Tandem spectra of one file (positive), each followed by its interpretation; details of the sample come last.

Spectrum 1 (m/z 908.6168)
184.0730 <1000>  86.0963 <69>(C5H12N+)  550.3303 <29>
478.3270 <24>
Best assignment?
Fragments are those of a phosphatidylcholine. Mass fits PC 46:11, C54H86NO8P, as [M+H]+. Only the total of carbons and double bonds is known. RT = 15.9 min Energy setting: 27.5.

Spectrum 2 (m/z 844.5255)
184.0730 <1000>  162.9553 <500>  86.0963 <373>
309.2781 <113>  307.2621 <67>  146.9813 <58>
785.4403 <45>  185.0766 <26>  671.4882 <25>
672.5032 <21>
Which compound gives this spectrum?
No confident match or formula. RT = 15.9 min Energy setting: 27.5.

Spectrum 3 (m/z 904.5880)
627.5333 <1000>(C41H71O4+)  339.2881 <323>(C21H39O3+)  95.0854 <192>(C7H11+)
81.0697 <139>(C6H9+)  109.1010 <129>(C8H13+)  93.0698 <112>(C7H9+)
71.0855 <110>(C5H11+)  57.0702 <106>(C4H9+)  83.0854 <100>(C6H11+)
67.0543 <98>(C5H7+)  91.0540 <91>(C7H7+)  121.1007 <91>(C9H13+)
119.0853 <79>(C9H11+)  135.1166 <78>(C10H15+)  628.5386 <78>
79.0543 <77>(C6H7+)  105.0697 <76>(C8H9+)  97.1011 <71>(C7H13+)
What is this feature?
Level 3: PI 38:4 | C47H83O13P | [M+NH4]+. RT = 16.2 min Energy setting: 27.5.

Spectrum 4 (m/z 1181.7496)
264.2679 <1000>(C18H34N+)  548.5394 <141>  282.2782 <117>(C18H36NO+)
274.0918 <103>(C11H16NO7+)  252.2680 <86>(C17H34N+)  236.2368 <66>(C16H30N+)
530.5284 <47>  167.0335 <30>  284.2945 <27>
Identity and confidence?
Ion formula C59H109N2O21+; adduct and structure open. Likely class: Sphingolipids. RT = 15.8 min Energy setting: 27.5.

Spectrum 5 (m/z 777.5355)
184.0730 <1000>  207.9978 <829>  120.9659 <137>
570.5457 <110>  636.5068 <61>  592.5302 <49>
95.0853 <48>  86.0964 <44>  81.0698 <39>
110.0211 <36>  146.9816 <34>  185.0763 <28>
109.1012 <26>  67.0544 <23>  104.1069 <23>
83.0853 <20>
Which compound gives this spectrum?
Unknown. RT = 15.8 min Energy setting: 27.5.

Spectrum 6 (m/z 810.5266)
184.0729 <1000>  185.0765 <208>  186.0774 <101>
625.5164 <69>  669.4813 <61>  164.0078 <53>
86.0963 <51>(C5H12N+)  120.9659 <33>  81.0697 <30>
95.0855 <28>  341.3033 <23>  93.0697 <20>
Which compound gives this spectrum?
Ion formula C44H77NO10P+; adduct and structure open. Likely class: Glycerophospholipids. RT = 15.9 min Energy setting: 27.5.
Chance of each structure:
- CCCCCCCCCCCCCCCC(=O)OCC(COP(=O)([O-])OCC[N+](C)(C)C)OC(=O)CCCC=CCC1C=CC(=O)C1=CC1OC1CCCCC as [M+H]+ 0.10
- CCCCCC(=O)C=CC=CCCCCCCCC(=O)OCC(COP(=O)(O)OCC[N+](C)(C)C)OC(=O)CCCCCCCCc1oc(CCC)c(C)c1C as [M+H]+ 0.09
- CCC=CCC(O)C=CC=CCCCCCCCC(=O)OC(COC(=O)CCCCCCCCc1oc(CCC)c(C)c1C)COP(=O)(O)OCC[N+](C)(C)C as [M+H]+ 0.07
- CCC=CCC=CC=CC(O)CCCCCCCC(=O)OC(COC(=O)CCCCCCCCc1oc(CCC)c(C)c1C)COP(=O)(O)OCC[N+](C)(C)C as [M+H]+ 0.07
- CCCCCC=CC=CC(=O)CCCCCCCC(=O)OCC(COP(=O)(O)OCC[N+](C)(C)C)OC(=O)CCCCCCCCc1oc(CCC)c(C)c1C as [M+H]+ 0.07
- something else 0.60

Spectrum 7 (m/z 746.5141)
184.0730 <1000>  385.2730 <935>(C25H37O3+)  362.2445 <292>(C18H37NO4P+)
67.0543 <287>(C5H7+)  95.0854 <254>(C7H11+)  81.0699 <247>(C6H9+)
185.0762 <240>  91.0541 <239>(C7H7+)  93.0698 <238>(C7H9+)
119.0855 <195>(C9H11+)  131.0853 <170>(C10H11+)  105.0699 <165>(C8H9+)
79.0541 <161>(C6H7+)  107.0855 <158>(C8H11+)  264.2677 <146>(C18H34N+)
133.1009 <137>(C10H13+)  121.1012 <110>(C9H13+)  109.1011 <108>(C8H13+)
What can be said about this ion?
Ion formula C43H73NO7P+; adduct and structure open. Likely class: Glycerophospholipids. RT = 16.2 min Energy setting: 27.5.

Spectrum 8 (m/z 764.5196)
184.0730 <1000>  623.5018 <372>(C41H67O4+)  95.0854 <150>(C7H11+)
337.2726 <137>(C21H37O3+)  81.0698 <137>(C6H9+)  67.0543 <105>(C5H7+)
91.0541 <91>(C7H7+)  93.0698 <88>(C7H9+)  121.1009 <81>(C9H13+)
119.0854 <80>(C9H11+)  109.1010 <68>(C8H13+)  79.0541 <64>(C6H7+)
83.0854 <63>(C6H11+)  107.0853 <63>(C8H11+)  133.1009 <62>(C10H13+)
69.0699 <62>(C5H9+)  135.1168 <59>(C10H15+)  105.0699 <58>(C8H9+)
What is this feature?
Ion formula C43H75NO8P+; adduct and structure open. Likely class: Glycerophospholipids. RT = 16.2 min Energy setting: 27.5.

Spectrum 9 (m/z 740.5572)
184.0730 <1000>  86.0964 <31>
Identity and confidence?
Ion formula C42H79NO7P+; adduct and structure open. Likely class: Glycerophospholipids. RT = 15.7 min Energy setting: 27.5.

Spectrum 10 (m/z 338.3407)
338.3412 <1000>(C22H44NO+ precursor)  83.0855 <938>(C6H11+)  97.1011 <499>(C7H13+)
71.0857 <496>(C5H11+)  81.0698 <488>(C6H9+)  111.1169 <446>(C8H15+)
95.0853 <407>(C7H11+)  69.0699 <406>(C5H9+)  135.1166 <360>(C10H15+)
85.1011 <336>(C6H13+)  57.0701 <323>(C4H9+)  114.0914 <304>(C6H12NO+)
121.1008 <298>(C9H13+)  303.3068 <268>  107.0850 <261>(C8H11+)
273.0381 <250>  139.1474 <222>
What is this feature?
Tentative: FA 22:1 amide (C22H43NO, [M+H]+). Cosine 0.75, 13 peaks. RT = 16.0 min Energy setting: 27.5.

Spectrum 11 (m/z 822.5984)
184.0730 <1000>  86.0963 <41>(C5H12N+)  185.0763 <33>
Best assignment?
Ion formula C47H85NO8P+; adduct and structure open. RT = 15.8 min Energy setting: 27.5.

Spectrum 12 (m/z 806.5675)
184.0730 <1000>  86.0963 <49>(C5H12N+)
Annotation?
Lipid PC 38:6 (C46H80NO8P, [M+H]+); chains and positions are not fixed. RT = 16.1 min Energy setting: 27.5.

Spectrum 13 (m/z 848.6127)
184.0730 <1000>  571.5489 <108>  473.1974 <50>
86.0962 <48>(C5H12N+)  102.1275 <47>(C6H16N+)  665.5135 <38>
570.5439 <33>
Best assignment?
Ion formula C49H87NO8P+; adduct and structure open. Likely class: Glycerophospholipids. RT = 15.9 min Energy setting: 27.5.

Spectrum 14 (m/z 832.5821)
184.0730 <1000>  86.0963 <43>(C5H12N+)
What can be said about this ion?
C48H83NO8P+; most likely C48H82NO8P as [M+H]+. No structure assigned. Likely class: Glycerophospholipids. RT = 16.3 min Energy setting: 27.5.

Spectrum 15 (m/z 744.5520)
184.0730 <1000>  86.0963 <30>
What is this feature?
C41H79NO8P+; most likely C41H78NO8P as [M+H]+. No structure assigned. Likely class: Glycerophospholipids. RT = 15.9 min Energy setting: 27.5.

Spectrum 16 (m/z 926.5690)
623.5015 <1000>  220.0362 <232>(C7H11NO5P+)  95.0852 <183>(C7H11+)
81.0698 <164>(C6H9+)  188.0921 <159>(C8H14NO4+)  109.1009 <136>(C8H13+)
645.4825 <126>(C36H70O7P+)  57.0701 <120>(C4H9+)  91.0543 <109>(C7H7+)
93.0697 <106>(C7H9+)  71.0855 <103>(C5H11+)  313.2714 <92>
105.0698 <91>(C8H9+)  146.9811 <88>  83.0853 <87>(C6H11+)
79.0541 <55>(C6H7+)  97.1008 <54>(C7H13+)  86.0964 <48>(C5H12N+)
Identity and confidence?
C49H85NO13P+; most likely C49H84NO13P as [M+H]+. No structure assigned. RT = 15.9 min Energy setting: 27.5.
Chance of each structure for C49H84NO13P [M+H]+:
- CCC=CCC=CCC=CCC=CCC=CCC=CCCC(=O)OC(COC(=O)CCCCCCCCCCCCCCC)COP(=O)(O)OCCNCC1(O)OCC(O)C(O)C1O 0.47
- something else 0.53

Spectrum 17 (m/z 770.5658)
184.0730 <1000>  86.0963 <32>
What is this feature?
Ion formula C43H81NO8P+; adduct and structure open. Likely class: Glycerophospholipids. RT = 16.1 min Energy setting: 27.5.

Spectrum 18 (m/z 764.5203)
337.2727 <1000>(C21H37O3+)  623.5020 <768>(C41H67O4+)  81.0698 <473>(C6H9+)
95.0853 <404>(C7H11+)  67.0543 <330>(C5H7+)  119.0854 <286>(C9H11+)
184.0729 <280>  133.1008 <260>(C10H13+)  203.1788 <230>(C15H23+)
93.0697 <228>(C7H9+)  109.1010 <211>(C8H13+)  105.0698 <209>(C8H9+)
91.0541 <203>(C7H7+)  79.0541 <198>(C6H7+)  121.1009 <178>(C9H13+)
123.1165 <168>(C9H15+)  69.0699 <157>(C5H9+)  83.0854 <149>(C6H11+)
What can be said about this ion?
Ion formula C43H75NO8P+; adduct and structure open. Likely class: Glycerophospholipids. RT = 15.9 min Energy setting: 27.5.

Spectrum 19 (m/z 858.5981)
184.0730 <1000>  86.0963 <41>(C5H12N+)
What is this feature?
C50H85NO8P+; most likely C50H84NO8P as [M+H]+. No structure assigned. Likely class: Glycerophospholipids. RT = 15.8 min Energy setting: 27.5.

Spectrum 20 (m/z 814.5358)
184.0730 <1000>  673.5180 <216>(C45H69O4+)  93.0698 <128>(C7H9+)
67.0543 <98>(C5H7+)  81.0698 <97>(C6H9+)  79.0542 <78>(C6H7+)
95.0854 <75>(C7H11+)  91.0541 <71>(C7H7+)  107.0854 <65>(C8H11+)
131.0853 <59>(C10H11+)  119.0854 <58>(C9H11+)  121.1010 <55>(C9H13+)
105.0696 <50>(C8H9+)  133.1008 <45>(C10H13+)  117.0699 <43>(C9H9+)
163.1478 <42>(C12H19+)  145.1008 <41>(C11H13+)  86.0964 <37>
Which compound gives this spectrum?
Ion formula C47H77NO8P+; adduct and structure open. Likely class: Glycerophospholipids. RT = 15.8 min Energy setting: 27.5.

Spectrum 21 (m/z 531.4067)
105.0004 <1000>(C3H5O2S+)  57.0702 <248>  71.0856 <242>(C5H11+)
73.0284 <236>(C3H5O2+)  85.1011 <177>(C6H13+)  123.0108 <113>(C3H7O3S+)
97.1011 <83>(C7H13+)  111.1166 <60>(C8H15+)  69.0699 <48>
99.1167 <39>(C7H15+)  83.0856 <35>(C6H11+)  345.2090 <32>(C18H33O4S+)
113.1325 <25>(C8H17+)  77.0056 <25>(C2H5OS+)
Best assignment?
[M+H]+ of C30H58O5S; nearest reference CCCCCCCCCCCCOC(=O)CCSCCC(=O)OCCCCCCC(O)CCCCC, or a close isomer. Chain isomers are possible. Compound class: Organic acids and derivatives / Carboxylic acids and derivatives. RT = 15.7 min Energy setting: 27.5.

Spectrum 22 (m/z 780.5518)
184.0730 <1000>  86.0963 <45>(C5H12N+)
Identity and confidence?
PC 36:5, C44H78NO8P, [M+H]+; phosphatidylcholine by its class-specific fragments. Sum composition; the individual chains are not resolved. RT = 15.8 min Energy setting: 27.5.

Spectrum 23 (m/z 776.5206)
184.0730 <1000>  635.5018 <167>(C42H67O4+)  81.0698 <48>(C6H9+)
95.0855 <47>(C7H11+)  91.0540 <38>  93.0698 <38>
86.0963 <34>  121.1010 <34>  67.0544 <33>
79.0541 <33>  83.0854 <31>  69.0699 <30>
135.1166 <30>  119.0852 <28>  97.1010 <28>
107.0854 <26>  131.0851 <26>  109.1010 <25>
What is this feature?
Ion formula C44H75NO8P+; adduct and structure open. RT = 16.0 min Energy setting: 27.5.

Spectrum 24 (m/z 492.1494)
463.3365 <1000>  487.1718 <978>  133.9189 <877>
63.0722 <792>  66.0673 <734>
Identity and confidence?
Not annotated. RT = 16.1 min Energy setting: 27.5.

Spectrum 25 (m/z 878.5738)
313.2726 <1000>(C19H37O3+)  601.5191 <870>(C39H69O4+)  184.0730 <358>
95.0853 <219>(C7H11+)  71.0855 <176>(C5H11+)  83.0853 <161>(C6H11+)
81.0696 <154>(C6H9+)  109.1009 <146>(C8H13+)  57.0701 <141>(C4H9+)
93.0697 <140>(C7H9+)  107.0852 <120>(C8H11+)  205.1950 <67>(C15H25+)
239.2360 <67>(C16H31O+)  341.3023 <60>  123.1163 <53>(C9H15+)
85.1009 <52>(C6H13+)  67.0544 <46>(C5H7+)  121.1008 <44>(C9H13+)
Best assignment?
PI 36:3, C45H81O13P, [M+NH4]+; phosphatidylinositol by its class-specific fragments. RT = 16.2 min Energy setting: 27.5.

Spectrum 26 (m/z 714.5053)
184.0729 <1000>  573.4862 <926>(C37H65O4+)  81.0697 <189>(C6H9+)
95.0853 <173>(C7H11+)  67.0543 <115>(C5H7+)  83.0854 <112>(C6H11+)
135.1164 <102>(C10H15+)  109.1009 <91>(C8H13+)  121.1010 <90>(C9H13+)
237.2205 <87>(C16H29O+)  69.0699 <86>(C5H9+)  123.1167 <85>(C9H15+)
97.1011 <68>(C7H13+)  93.0697 <61>(C7H9+)  263.2361 <49>(C18H31O+)
107.0851 <48>(C8H11+)  137.1326 <47>(C10H17+)  306.2791 <46>(C20H36NO+)
Best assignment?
Ion formula C39H73NO8P+; adduct and structure open. Likely class: Glycerophospholipids. RT = 15.9 min Energy setting: 27.5.

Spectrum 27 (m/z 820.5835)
184.0730 <1000>  86.0963 <53>(C5H12N+)
What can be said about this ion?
Ion formula C47H83NO8P+; adduct and structure open. Likely class: Glycerophospholipids. RT = 15.9 min Energy setting: 27.5.

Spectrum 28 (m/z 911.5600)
651.5331 <1000>  341.3041 <618>(C21H41O3+)  95.0854 <574>(C7H11+)
81.0698 <565>(C6H9+)  71.0855 <562>(C5H11+)  57.0702 <521>(C4H9+)
85.1011 <432>(C6H13+)  109.1011 <391>(C8H13+)  93.0698 <378>(C7H9+)
91.0541 <374>(C7H7+)  67.0544 <363>(C5H7+)  131.0853 <340>(C10H11+)
119.0854 <311>(C9H11+)  79.0542 <308>(C6H7+)  97.1010 <272>(C7H13+)
105.0698 <244>(C8H9+)  83.0854 <236>(C6H11+)  117.0698 <224>(C9H9+)
Best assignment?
Lipid PI 40:6 (C49H83O13P, [M+H]+); chains and positions are not fixed. RT = 16.1 min Energy setting: 27.5.

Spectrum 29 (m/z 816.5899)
184.0731 <1000>  86.0962 <42>(C5H12N+)  627.5345 <36>
675.5242 <20>
Annotation?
[M+H]+ of PC O-40:8, C48H82NO7P (rule-based lipid annotation). RT = 16.2 min Energy setting: 27.5.

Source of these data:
Acquired on: Thermo Q Exactive Orbitrap
Sample: run type: pooled QC; method: positive mode; chromatography: Reversed phase; Imtakt Cadenza CD-C18 (150 x 2.1mm, 3um); treatment: Control Diet; material: Heart
Data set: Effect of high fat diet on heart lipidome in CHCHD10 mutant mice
